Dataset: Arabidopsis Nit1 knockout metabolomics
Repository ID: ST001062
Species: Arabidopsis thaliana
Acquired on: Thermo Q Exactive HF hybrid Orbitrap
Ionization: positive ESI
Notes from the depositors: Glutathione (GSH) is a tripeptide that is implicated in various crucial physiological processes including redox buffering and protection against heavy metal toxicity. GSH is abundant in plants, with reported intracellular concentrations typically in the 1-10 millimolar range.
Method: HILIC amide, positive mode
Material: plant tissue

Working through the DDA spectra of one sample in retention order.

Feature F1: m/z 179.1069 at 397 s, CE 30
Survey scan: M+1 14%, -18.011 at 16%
x 133.1013; intensity 100; label C10H13+ loss of CH2O2,
x 105.0700; intensity 79; label C8H9+ loss of C3H6O2,
x 123.0806; intensity 21; label C8H11O+ loss of C3H4O,
x 179.1067; intensity 14; label C11H15O2+ (precursor),
x 161.0962; intensity 8; label C11H13O+ loss of H2O,
x 123.1169; intensity 6; label C9H15+ loss of C2O2,
x 151.1118; intensity 6; label C10H15O+ loss of CO,
x 95.0857; intensity 6; label C7H11+ loss of C4H4O2,
x 107.0856; intensity 5; label C8H11+ loss of C3H4O2,
x 119.0858; intensity 5; label C9H11+ loss of C2H4O2
Result: Composition C11H15O2+; not identified further. Estimated probability 1.00.

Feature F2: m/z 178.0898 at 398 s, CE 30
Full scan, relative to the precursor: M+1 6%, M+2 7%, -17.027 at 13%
x 84.0809; intensity 100; label C5H10N+ loss of C2H6O2S,
x 161.0631; intensity 43; label C7H13O2S+ loss of NH3,
x 132.0842; intensity 38; label C6H14NS+ loss of CH2O2,
x 130.0863; intensity 12; label C6H12NO2+ loss of CH4S,
x 115.0577; intensity 9; label C6H11S+ loss of CH5NO2,
x 178.0897; intensity 7; label C7H16NO2S+ (precursor)
Result: C7H16NO2S+; most likely C7H15NO2S as [M+H]+. No structure assigned. Estimated probability 1.00.
Chance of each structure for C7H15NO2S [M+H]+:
Dihomomethionine, CSCCCCC(N)C(=O)O 0.19
other 0.81

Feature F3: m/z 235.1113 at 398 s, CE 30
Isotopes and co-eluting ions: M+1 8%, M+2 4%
x 235.1114; intensity 100; label C9H19N2O3S+ (precursor),
x 170.0814; intensity 36; label C8H12NO3+ loss of CH7NS,
x 106.0500; intensity 31; label C3H8NO3+,
x 60.0447; intensity 20; label C2H6NO+,
x 218.0849; intensity 16; label C9H16NO3S+ loss of NH3,
x 131.0526; intensity 8; label C6H11OS+,
x 124.0759; intensity 7; label C7H10NO+,
x 130.0687; intensity 6; label C6H12NS+,
x 88.0393; intensity 4; label C3H6NO2+,
x 82.0653; intensity 4; label C5H8N+
Result: C9H19N2O3S+; most likely C9H18N2O3S as [M+H]+. No structure assigned. Estimated probability 0.97.

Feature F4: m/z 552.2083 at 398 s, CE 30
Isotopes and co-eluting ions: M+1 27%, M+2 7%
x 201.0549; intensity 100; label C12H9O3+,
x 355.1181; intensity 53; label C20H19O6+,
x 325.1075; intensity 53; label C19H17O5+,
x 175.0393; intensity 29; label C10H7O3+,
x 177.0547; intensity 28; label C10H9O3+,
x 337.1059; intensity 20,
x 137.0598; intensity 20; label C8H9O2+,
x 161.0599; intensity 13; label C10H9O2+,
x 147.0440; intensity 11; label C9H7O2+,
x 305.0803; intensity 11
Result: C26H34NO12+; most likely C26H30O12 as [M+NH4]+. No structure assigned. Estimated probability 0.99.

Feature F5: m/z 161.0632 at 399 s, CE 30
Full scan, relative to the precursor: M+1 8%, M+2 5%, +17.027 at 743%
x 161.0631; intensity 100; label C7H13O2S+ (precursor),
x 115.0577; intensity 7; label C6H11S+ loss of CH2O2,
x 67.0544; intensity 4; label C5H7+ loss of C2H6O2S,
x 95.0493; intensity 3; label C6H7O+ loss of CH6OS,
x 105.0700; intensity 3,
x 113.0597; intensity 2; label C6H9O2+ loss of CH4S,
x 133.1012; intensity 2,
x 71.0493; intensity 2; label C4H7O+ loss of C3H6OS,
x 61.0109; intensity 2; label C2H5S+,
x 105.0006; intensity 1; label C3H5O2S+ loss of C4H8
Result: Composition C7H13O2S+; not identified further. Estimated probability 0.98.

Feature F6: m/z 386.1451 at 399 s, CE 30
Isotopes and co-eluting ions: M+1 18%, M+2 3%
x 207.0650; intensity 100; label C11H11O4+,
x 179.2280; intensity 12,
x 179.1063; intensity 12; label C11H15O2+,
x 325.9862; intensity 10,
x 65.9144; intensity 9
Result: Composition C17H24NO9+; not identified further. Estimated probability 0.94.

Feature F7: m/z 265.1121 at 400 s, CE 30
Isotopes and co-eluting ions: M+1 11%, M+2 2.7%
x 122.0714; intensity 100; label C6H8N3+,
x 144.0480; intensity 26; label C6H10NOS+
Result: Composition C12H17N4OS+; not identified further. Estimated probability 1.00.

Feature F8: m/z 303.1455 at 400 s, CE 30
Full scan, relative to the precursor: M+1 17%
x 303.1454; intensity 100; label C15H19N4O3+ (precursor),
x 130.0500; intensity 30; label C5H8NO3+,
x 130.0652; intensity 28; label C9H8N+,
x 286.1190; intensity 27; label C15H16N3O3+ loss of NH3,
x 175.0868; intensity 21; label C10H11N2O+,
x 241.0975; intensity 12; label C14H13N2O2+ loss of CH6N2O,
x 84.0446; intensity 12; label C4H6NO+,
x 213.1022; intensity 5; label C13H13N2O+ loss of C2H6N2O2,
x 157.0763; intensity 5; label C10H9N2+,
x 147.0767; intensity 4; label C5H11N2O3+
Result: Composition C15H19N4O3+; not identified further. Estimated probability 0.95.

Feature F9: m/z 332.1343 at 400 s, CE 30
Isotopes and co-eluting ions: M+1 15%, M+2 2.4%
x 170.0813; intensity 100; label C8H12NO3+,
x 152.0708; intensity 44; label C8H10NO2+,
x 332.1343; intensity 5; label C14H22NO8+ (precursor)
Result: C14H22NO8+; most likely C14H21NO8 as [M+H]+. No structure assigned. Estimated probability 0.99.
Chance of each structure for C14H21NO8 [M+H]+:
Pyridoxine + O-Hex, Cc1ncc(COC2OC(CO)C(O)C(O)C2O)c(CO)c1O 0.16
Cc1ncc(CO)c(CO)c1OC1OC(CO)C(O)C(O)C1O (in silico) 0.05
other 0.79

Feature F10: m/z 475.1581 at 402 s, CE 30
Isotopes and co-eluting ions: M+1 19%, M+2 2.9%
x 475.1577; intensity 100; label C22H28NaO10+ (precursor),
x 431.1673; intensity 8; label C21H28NaO8+ loss of CO2,
x 179.0342; intensity 1; label C9H7O4+,
x 129.0027; intensity 1; label CH5O7+,
x 185.0416; intensity 1; label C6H10NaO5+
Result: Composition C22H28NaO10+; not identified further. Estimated probability 0.92.

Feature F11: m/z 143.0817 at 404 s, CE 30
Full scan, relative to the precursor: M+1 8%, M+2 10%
x 143.0814; intensity 100; label C6H11N2O2+ (precursor),
x 125.0711; intensity 95; label C6H9N2O+ loss of H2O,
x 81.0448; intensity 84; label C4H5N2+ loss of C2H6O2,
x 95.0604; intensity 64; label C5H7N2+ loss of CH4O2,
x 69.0024; intensity 3
Result: C6H11N2O2+; most likely C6H10N2O2 as [M+H]+. No structure assigned. Estimated probability 0.98.

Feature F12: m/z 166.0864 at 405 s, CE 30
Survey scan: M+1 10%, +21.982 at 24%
x 120.0808; intensity 100; label C8H10N+ loss of CH2O2,
x 166.0862; intensity 6; label C9H12NO2+ (precursor),
x 131.0492; intensity 4; label C9H7O+ loss of H2O + NH3
Result: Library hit: Phenylalanine; C9H11NO2; [M+H]+; NC(Cc1ccccc1)C(=O)O.

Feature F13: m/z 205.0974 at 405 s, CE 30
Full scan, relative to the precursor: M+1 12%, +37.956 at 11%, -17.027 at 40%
x 188.0708; intensity 100; label C11H10NO2+ loss of NH3,
x 146.0602; intensity 46; label C9H8NO+ loss of C2H5NO,
x 144.0809; intensity 8; label C10H10N+ loss of CH3NO2,
x 159.0918; intensity 7; label C10H11N2+ loss of CH2O2
Result: C11H12N2O2, seen as [M+H]+. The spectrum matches Tryptophan, NC(Cc1c[nH]c2ccccc12)C(=O)O (MSI level 2). The spectrum does not separate it from O=C(O)CNCc1c[nH]c2ccccc12.

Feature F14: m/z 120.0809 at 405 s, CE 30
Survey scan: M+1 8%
x 120.0809; intensity 100; label C8H10N+ (precursor),
x 103.0544; intensity 26; label C8H7+ loss of NH3,
x 93.0700; intensity 7; label C7H9+ loss of HCN,
x 91.0544; intensity 2; label C7H7+ loss of CH3N
Result: Composition C8H10N+; not identified further. Estimated probability 1.00.

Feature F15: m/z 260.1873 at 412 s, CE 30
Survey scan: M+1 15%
x 131.1292; intensity 100; label C5H15N4+,
x 130.0652; intensity 30; label C9H8N+,
x 72.0809; intensity 18; label C4H10N+,
x 114.1027; intensity 16; label C5H12N3+,
x 60.0559; intensity 15,
x 260.1871; intensity 14; label C14H22N5+ (precursor)
Result: C14H22N5+; most likely C14H21N5 as [M+H]+. No structure assigned. Estimated probability 0.85.
Chance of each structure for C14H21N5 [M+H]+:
N=C(N)NCCCCNCc1c[nH]c2ccccc12 0.46
N=C(NCCCCN)NCc1c[nH]c2ccccc12 0.08
N=C(N)N(CCCCN)Cc1c[nH]c2ccccc12 (in silico) 0.03
other 0.43

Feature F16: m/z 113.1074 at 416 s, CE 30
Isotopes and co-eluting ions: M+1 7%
x 113.1075; intensity 100; label C6H13N2+ (precursor),
x 70.0653; intensity 15; label C4H8N+ loss of C2H5N,
x 96.0809; intensity 13; label C6H10N+ loss of NH3,
x 84.0809; intensity 4; label C5H10N+ loss of CH3N,
x 56.0498; intensity 3; label C3H6N+ loss of C3H7N,
x 58.0655; intensity 3; label C3H8N+ loss of C3H5N,
x 79.0544; intensity 1
Result: C6H13N2+; most likely C6H12N2 as [M+H]+. No structure assigned. Estimated probability 0.95.

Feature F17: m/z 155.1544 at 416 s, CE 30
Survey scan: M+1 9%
x 98.0966; intensity 100; label C6H12N+ loss of C3H7N,
x 155.1544; intensity 8; label C9H19N2+ (precursor),
x 70.0653; intensity 7; label C4H8N+ loss of C5H11N,
x 56.0498; intensity 5; label C3H6N+ loss of C6H13N
Result: C9H19N2+; most likely C9H18N2 as [M+H]+. No structure assigned. Estimated probability 0.94.
Chance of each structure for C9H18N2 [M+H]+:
N,N'-bis(prop-2-enyl)propane-1,3-diamine, C=CCNCCCNCC=C 0.25
other 0.75

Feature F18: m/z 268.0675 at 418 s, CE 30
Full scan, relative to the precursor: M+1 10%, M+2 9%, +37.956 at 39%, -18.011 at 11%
x 147.0476; intensity 100; label C6H11O2S+,
x 204.0692; intensity 57; label C8H14NO3S+ loss of CH4OS,
x 119.0527; intensity 27; label C5H11OS+,
x 268.0677; intensity 11; label C9H18NO4S2+ (precursor),
x 186.0586; intensity 10; label C8H12NO2S+ loss of CH6O2S,
x 100.0758; intensity 6; label C5H10NO+,
x 158.0639; intensity 6; label C7H12NOS+,
x 250.0563; intensity 6; label C9H16NO3S2+ loss of H2O,
x 222.0625; intensity 5; label C8H16NO2S2+ loss of CH2O2,
x 122.0270; intensity 3
Result: C9H18NO4S2+; most likely C9H17NO4S2 as [M+H]+. No structure assigned. Class: Carboxylic acids and derivatives. Estimated probability 0.99.

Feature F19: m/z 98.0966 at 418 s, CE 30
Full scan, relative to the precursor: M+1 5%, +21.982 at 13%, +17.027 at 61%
x 98.0966; intensity 100; label C6H12N+ (precursor),
x 70.0654; intensity 51; label C4H8N+ loss of C2H4,
x 56.0498; intensity 44; label C3H6N+ loss of C3H6,
x 69.9640; intensity 3
Result: Composition C6H12N+; not identified further. Estimated probability 1.00.

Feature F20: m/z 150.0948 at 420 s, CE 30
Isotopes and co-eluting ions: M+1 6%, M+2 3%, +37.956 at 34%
x 86.0965; intensity 100; label C5H12N+ loss of CH4OS,
x 84.0809; intensity 92; label C5H10N+ loss of CH6OS,
x 133.0683; intensity 39; label C6H13OS+ loss of NH3,
x 150.0949; intensity 33; label C6H16NOS+ (precursor),
x 69.0701; intensity 18; label C5H9+ loss of CH7NOS,
x 115.0577; intensity 12; label C6H11S+ loss of H2O + NH3,
x 87.0265; intensity 6; label C4H7S+ loss of C2H9NO,
x 132.0840; intensity 4
Result: C6H16NOS+; most likely C6H15NOS as [M+H]+. No structure assigned. Estimated probability 0.99.
Chance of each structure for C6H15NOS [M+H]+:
5-methylsulfinylpentan-1-amine, CS(=O)CCCCCN 0.32
other 0.68

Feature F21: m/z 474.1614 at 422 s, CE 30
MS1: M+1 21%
x 127.0391; intensity 100; label C6H7O3+,
x 109.0285; intensity 48; label C6H5O2+,
x 231.0504; intensity 33; label C9H11O7+,
x 213.0397; intensity 28; label C9H9O6+,
x 317.0505; intensity 26; label C12H13O10+,
x 335.0609; intensity 19; label C12H15O11+,
x 81.0336; intensity 14; label C5H5O+,
x 69.0336; intensity 13; label C4H5O+,
x 97.0286; intensity 13; label C5H5O2+,
x 105.0183; intensity 13; label C3H5O4+
Result: Composition C20H28NO12+; not identified further. Estimated probability 1.00.

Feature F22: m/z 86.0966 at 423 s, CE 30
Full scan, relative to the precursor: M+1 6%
x 86.0965; intensity 100; label C5H12N+ (precursor),
x 69.0701; intensity 81; label C5H9+ loss of NH3,
x 57.0577; intensity 20,
x 58.0655; intensity 8; label C3H8N+ loss of C2H4,
x 56.0498; intensity 6; label C3H6N+ loss of C2H6
Result: Composition C5H12N+; not identified further. Possibly formed in the source. Estimated probability 1.00.

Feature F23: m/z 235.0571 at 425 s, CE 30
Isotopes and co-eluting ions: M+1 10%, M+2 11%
x 235.0572; intensity 100; label C8H15N2O2S2+ (precursor),
x 203.0071; intensity 5; label C7H9NO2S2+•,
x 145.0190; intensity 4,
x 189.0521; intensity 3; label C7H13N2S2+ loss of CH2O2,
x 68.0495; intensity 2; label C4H6N+,
x 120.0116; intensity 2; label C3H6NO2S+,
x 172.0430; intensity 2; label C7H10NO2S+ loss of CH5NS,
x 170.0272; intensity 1; label C7H8NO2S+ loss of CH7NS,
x 144.0479; intensity 1; label C6H10NOS+ loss of C2H5NOS,
x 126.0375; intensity 1; label C6H8NS+
Result: C8H15N2O2S2+ fits the precursor and fragments; [M+H]+ of C8H14N2O2S2. Structure not assigned.

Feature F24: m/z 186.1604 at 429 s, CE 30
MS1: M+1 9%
x 84.0809; intensity 100; label C5H10N+,
x 186.1606; intensity 21; label C9H20N3O+ (precursor),
x 72.0809; intensity 18; label C4H10N+,
x 155.1182; intensity 10; label C8H15N2O+ loss of CH5N,
x 110.0965; intensity 9; label C7H12N+ loss of C2H8N2O,
x 86.0966; intensity 9; label C5H12N+,
x 86.0601; intensity 8; label C4H8NO+,
x 117.1025; intensity 7; label C5H13N2O+ loss of C4H7N,
x 168.1495; intensity 7; label C9H18N3+ loss of H2O,
x 70.0654; intensity 6; label C4H8N+
Result: Composition C9H20N3O+; not identified further. Estimated probability 0.99.

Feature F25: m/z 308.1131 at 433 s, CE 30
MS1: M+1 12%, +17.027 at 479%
x 146.0602; intensity 100; label C9H8NO+,
x 148.0756; intensity 6; label C9H10NO+,
x 139.9145; intensity 6
Result: Composition C15H18NO6+; not identified further. Estimated probability 0.97.

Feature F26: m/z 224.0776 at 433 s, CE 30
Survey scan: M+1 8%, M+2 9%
x 83.0731; intensity 100,
x 156.0844; intensity 21; label C8H14NS+ loss of H4O2S,
x 96.0809; intensity 15; label C6H10N+,
x 61.0110; intensity 14; label C2H5S+,
x 82.0653; intensity 14; label C5H8N+,
x 108.0809; intensity 8; label C7H10N+,
x 139.9148; intensity 7,
x 110.0966; intensity 6; label C7H12N+,
x 55.0547; intensity 4; label C4H7+,
x 81.0701; intensity 4
Result: The ion is best explained as C8H18NO2S2+.

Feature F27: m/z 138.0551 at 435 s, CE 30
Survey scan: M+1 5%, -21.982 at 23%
x 138.0551; intensity 100; label C7H8NO2+ (precursor),
x 94.0653; intensity 5; label C6H8N+ loss of CO2,
x 110.0602; intensity 4; label C6H8NO+ loss of CO,
x 96.0444; intensity 1; label C5H6NO+ loss of C2H2O,
x 92.0497; intensity 1; label C6H6N+ loss of CH2O2
Result: Composition C7H8NO2+; not identified further. Estimated probability 1.00.

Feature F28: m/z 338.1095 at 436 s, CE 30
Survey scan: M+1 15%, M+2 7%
x 176.0564; intensity 100; label C7H14NS2+,
x 96.0809; intensity 23; label C6H10N+,
x 338.1090; intensity 20; label C13H24NO5S2+ (precursor),
x 144.0844; intensity 18; label C7H14NS+,
x 159.0112; intensity 4
Result: Composition C13H24NO5S2+; not identified further. Estimated probability 0.97.

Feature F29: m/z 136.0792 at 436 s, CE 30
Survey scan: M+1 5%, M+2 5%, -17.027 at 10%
x 72.0809; intensity 100; label C4H10N+ loss of CH4OS,
x 119.0528; intensity 14; label C5H11OS+ loss of NH3,
x 70.0652; intensity 10; label C4H8N+ loss of CH6OS,
x 101.0422; intensity 6; label C5H9S+ loss of H2O + NH3,
x 136.0792; intensity 5; label C5H14NOS+ (precursor)
Result: C5H14NOS+; most likely C5H13NOS as [M+H]+. No structure assigned. Estimated probability 0.99.
Chance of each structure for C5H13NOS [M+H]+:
4-methylsulfinylbutan-1-amine, CS(=O)CCCCN 0.30
other 0.70

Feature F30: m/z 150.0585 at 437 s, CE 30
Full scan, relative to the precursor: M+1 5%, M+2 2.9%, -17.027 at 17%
x 104.0529; intensity 100; label C4H10NS+ loss of CH2O2,
x 56.0498; intensity 69; label C3H6N+ loss of C2H6O2S,
x 133.0318; intensity 68; label C5H9O2S+ loss of NH3,
x 102.0551; intensity 24; label C4H8NO2+ loss of CH4S,
x 61.0109; intensity 23; label C2H5S+ loss of C3H7NO2,
x 150.0584; intensity 15; label C5H12NO2S+ (precursor),
x 87.0265; intensity 6; label C4H7S+ loss of CH5NO2,
x 74.0602; intensity 5; label C3H8NO+ loss of C2H4OS,
x 74.0237; intensity 3; label C2H4NO2+ loss of C3H8S
Result: C5H11NO2S, seen as [M+H]+. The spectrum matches Methionine, CSCCC(N)C(=O)O (MSI level 2).

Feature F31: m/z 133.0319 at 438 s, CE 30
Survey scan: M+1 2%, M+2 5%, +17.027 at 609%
x 87.0264; intensity 100; label C4H7S+ loss of CH2O2,
x 61.0110; intensity 61; label C2H5S+ loss of C3H4O2,
x 133.0319; intensity 54; label C5H9O2S+ (precursor),
x 85.0286; intensity 11; label C4H5O2+ loss of CH4S,
x 105.0367; intensity 6; label C4H9OS+ loss of CO,
x 57.0339; intensity 4,
x 58.9954; intensity 4,
x 85.0107; intensity 3,
x 75.0263; intensity 3,
x 105.0008; intensity 3
Result: Composition C5H9O2S+; not identified further. Class: Lactones. Estimated probability 1.00.

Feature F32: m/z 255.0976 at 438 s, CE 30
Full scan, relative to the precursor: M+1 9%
x 123.0554; intensity 100; label C6H7N2O+,
x 133.0497; intensity 4; label C5H9O4+
Result: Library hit: Nicotinamide riboside; C11H15N2O5; [M]+; NC(=O)c1ccc[n+](C2OC(CO)C(O)C2O)c1.

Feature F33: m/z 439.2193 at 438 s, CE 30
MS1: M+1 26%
x 439.2191; intensity 100; label C20H31N4O7+ (precursor),
x 147.0442; intensity 36; label C9H7O2+,
x 277.1659; intensity 11; label C14H21N4O2+,
x 114.1027; intensity 10; label C5H12N3+,
x 260.1395; intensity 9; label C14H18N3O2+,
x 218.1181; intensity 3; label C13H16NO2+,
x 131.1292; intensity 3; label C5H15N4+,
x 115.0864; intensity 2; label C5H11N2O+,
x 217.1339; intensity 2; label C13H17N2O+,
x 218.8831; intensity 1
Result: C20H31N4O7+; most likely C20H30N4O7 as [M+H]+. No structure assigned. Estimated probability 0.99.
Chance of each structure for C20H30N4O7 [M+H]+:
N=C(N)NCCCCNC(=O)C=Cc1ccc(OC2OC(CO)C(O)C(O)C2O)cc1 (in silico) 0.21
other 0.79

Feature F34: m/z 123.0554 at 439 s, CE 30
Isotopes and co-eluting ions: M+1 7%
x 123.0554; intensity 100; label C6H7N2O+ (precursor),
x 80.0496; intensity 13; label C5H6N+ loss of HNCO,
x 106.0290; intensity 10; label C6H4NO+ loss of NH3,
x 96.0446; intensity 5; label C5H6NO+ loss of HCN,
x 78.0340; intensity 2; label C5H4N+ loss of CH3NO,
x 69.0524; intensity 1
Result: Composition C6H7N2O+; not identified further. Class: Pyridines and derivatives. Possibly formed in the source. Estimated probability 1.00.

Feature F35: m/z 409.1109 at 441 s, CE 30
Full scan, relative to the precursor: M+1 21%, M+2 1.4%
x 409.1109; intensity 100; label C17H22NaO10+ (precursor),
x 247.0580; intensity 24; label C11H12NaO5+,
x 185.0421; intensity 4; label C6H10NaO5+,
x 246.0498; intensity 4; label C11H11NaO5+•
Result: C17H22NaO10+; most likely C17H22O10 as [M+Na]+. No structure assigned. Estimated probability 1.00.
Chance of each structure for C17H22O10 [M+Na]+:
Sinapic acid O-glucoside, COc1cc(C=CC(=O)O)cc(OC)c1OC1OC(CO)C(O)C(O)C1O 0.48
Sinapoylhexoside, COc1cc(C=CC(=O)OC2OC(CO)C(O)C(O)C2O)cc(OC)c1O 0.03
other 0.49

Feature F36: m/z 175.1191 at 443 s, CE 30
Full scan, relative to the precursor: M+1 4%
x 175.1192; intensity 100; label C6H15N4O2+ (precursor),
x 60.0559; intensity 52,
x 70.0653; intensity 50; label C4H8N+,
x 116.0708; intensity 45; label C5H10NO2+ loss of CH5N3,
x 130.0975; intensity 18; label C5H12N3O+ loss of CH3NO,
x 158.0925; intensity 15; label C6H12N3O2+ loss of NH3,
x 112.0869; intensity 5; label C5H10N3+ loss of CH5NO2,
x 72.0808; intensity 5; label C4H10N+,
x 157.1081; intensity 4; label C6H13N4O+ loss of H2O,
x 130.0873; intensity 2
Result: Neutral formula C6H14N4O2 ([M+H]+); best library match Arginine, SMILES NC(N)=NCCCC(N)C(=O)O.

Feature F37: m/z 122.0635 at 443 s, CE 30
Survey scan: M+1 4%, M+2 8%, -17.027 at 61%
x 105.0370; intensity 100; label C4H9OS+ loss of NH3,
x 77.0055; intensity 6; label C2H5OS+ loss of C2H7N,
x 58.0655; intensity 4; label C3H8N+ loss of CH4OS,
x 122.0631; intensity 4; label C4H12NOS+ (precursor),
x 62.9903; intensity 4
Result: Composition C4H12NOS+; not identified further. Estimated probability 1.00.

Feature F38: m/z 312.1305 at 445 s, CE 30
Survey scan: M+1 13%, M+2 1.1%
x 150.0775; intensity 100; label C6H8N5+,
x 312.1304; intensity 45; label C12H18N5O5+ (precursor)
Result: C12H18N5O5+; most likely C12H17N5O5 as [M+H]+. No structure assigned. Estimated probability 0.94.
Chance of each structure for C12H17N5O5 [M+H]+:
CNc1ncnc2c1ncn2C1OC(CO)C(O)C(O)C1O 0.15
other 0.85
